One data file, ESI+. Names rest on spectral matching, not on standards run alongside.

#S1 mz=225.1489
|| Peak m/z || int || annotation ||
|| 225.1485 || 999 || C13H21O3+ (precursor) ||
|| 210.1250 || 50 || C12H18O3+• ||
|| 123.0802 || 36 || C8H11O+ (C5H10O2 lost) ||
|| 121.1007 || 53 || C9H13+ (C4H8O3 lost) ||
|| 109.0646 || 84 || C7H9O+ (C6H12O2 lost) ||
|| 105.0698 || 40 || C8H9+ (C5H12O3 lost) ||
|| 100.1120 || 45 ||  ||
|| 97.0644 || 55 || C6H9O+ (C7H12O2 lost) ||
|| 95.0850 || 89 || C7H11+ (C6H10O3 lost) ||
|| 94.9063 || 30 ||  ||
|| 86.0596 || 151 ||  ||
|| 85.0645 || 43 || C5H9O+ (C8H12O2 lost) ||
|| 84.0440 || 151 ||  ||
|| 81.0694 || 151 || C6H9+ (C7H12O3 lost) ||
|| 79.0539 || 35 || C6H7+ (C7H14O3 lost) ||
|| 69.0698 || 56 || C5H9+ (C8H12O3 lost) ||
|| 67.0540 || 44 || C5H7+ (C8H14O3 lost) ||
|| 61.0391 || 32 ||  ||
|| 57.0695 || 284 || C4H9+ (C9H12O3 lost) ||
|| 55.0540 || 47 || C4H7+ (C9H14O3 lost) ||
Call: C13H21O3+; most likely C13H20O3 as [M+H]+. No structure assigned. Class: Pyrans. Confidence 0.98. Eluted at 8.1 min.
Possible structures for C13H20O3 [M+H]+ (probability): VLP Q, COc1cc(CCCC(C)C)oc(=O)c1C (7%) | Conexipyrone C, CCC(C)CCc1oc(=O)c(C)c(O)c1C (3%) | other (90%)

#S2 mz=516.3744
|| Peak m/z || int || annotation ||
|| 291.9302 || 57 ||  ||
|| 177.1122 || 105 || C8H17O4+ ||
|| 133.0859 || 400 || C6H13O3+ ||
|| 117.0906 || 87 || C6H13O2+ ||
|| 89.0596 || 999 || C4H9O2+ ||
|| 85.1010 || 310 || C6H13+ ||
Call: C24H54NO10+; most likely C24H50O10 as [M+NH4]+. No structure assigned. Class: Organooxygen compounds. Confidence 0.97. Eluted at 8.2 min.
Possible structures for C24H50O10 [M+NH4]+ (probability): CCCCCCOCCOCCOCCOCCOCCOCCOCCOCCOCCO (47%) | CCC(C)CCOCCOCCOCCOCCOCCOCCOCCOCCOCCO (in silico) (3%) | other (50%)

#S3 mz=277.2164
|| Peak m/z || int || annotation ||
|| 277.2168 || 173 || C18H29O2+ (precursor) ||
|| 149.1325 || 270 || C11H17+ (C7H12O2 lost) ||
|| 147.1170 || 113 || C11H15+ (C7H14O2 lost) ||
|| 145.1010 || 95 || C11H13+ (C7H16O2 lost) ||
|| 135.1167 || 999 || C10H15+ (C8H14O2 lost) ||
|| 133.1011 || 168 || C10H13+ (C8H16O2 lost) ||
|| 131.0856 || 73 || C10H11+ (C8H18O2 lost) ||
|| 121.1011 || 526 || C9H13+ (C9H16O2 lost) ||
|| 119.0854 || 170 || C9H11+ (C9H18O2 lost) ||
|| 109.1010 || 198 || C8H13+ (C10H16O2 lost) ||
|| 107.0853 || 621 || C8H11+ (C10H18O2 lost) ||
|| 105.0697 || 219 || C8H9+ (C10H20O2 lost) ||
|| 97.0646 || 83 || C6H9O+ (C12H20O lost) ||
|| 95.0854 || 543 || C7H11+ (C11H18O2 lost) ||
|| 95.0488 || 74 || C6H7O+ (C12H22O lost) ||
|| 93.0696 || 849 || C7H9+ (C11H20O2 lost) ||
|| 91.0540 || 251 || C7H7+ (C11H22O2 lost) ||
|| 83.0852 || 125 || C6H11+ (C12H18O2 lost) ||
|| 81.0696 || 603 || C6H9+ (C12H20O2 lost) ||
|| 79.0540 || 478 || C6H7+ (C12H22O2 lost) ||
|| 69.0696 || 118 || C5H9+ ||
|| 67.0540 || 354 || C5H7+ ||
Call: Lipid FA 18:3;O (C18H30O3, [M+H-H2O]+), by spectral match. Belongs to fatty acid. Eluted at 8.2 min.

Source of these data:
Source: Amycolatopsis japonicum
Acquired on: Orbitrap ID-X
Preparation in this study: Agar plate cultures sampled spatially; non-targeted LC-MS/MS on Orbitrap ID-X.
Sample metadata: setting: agar plate
Project: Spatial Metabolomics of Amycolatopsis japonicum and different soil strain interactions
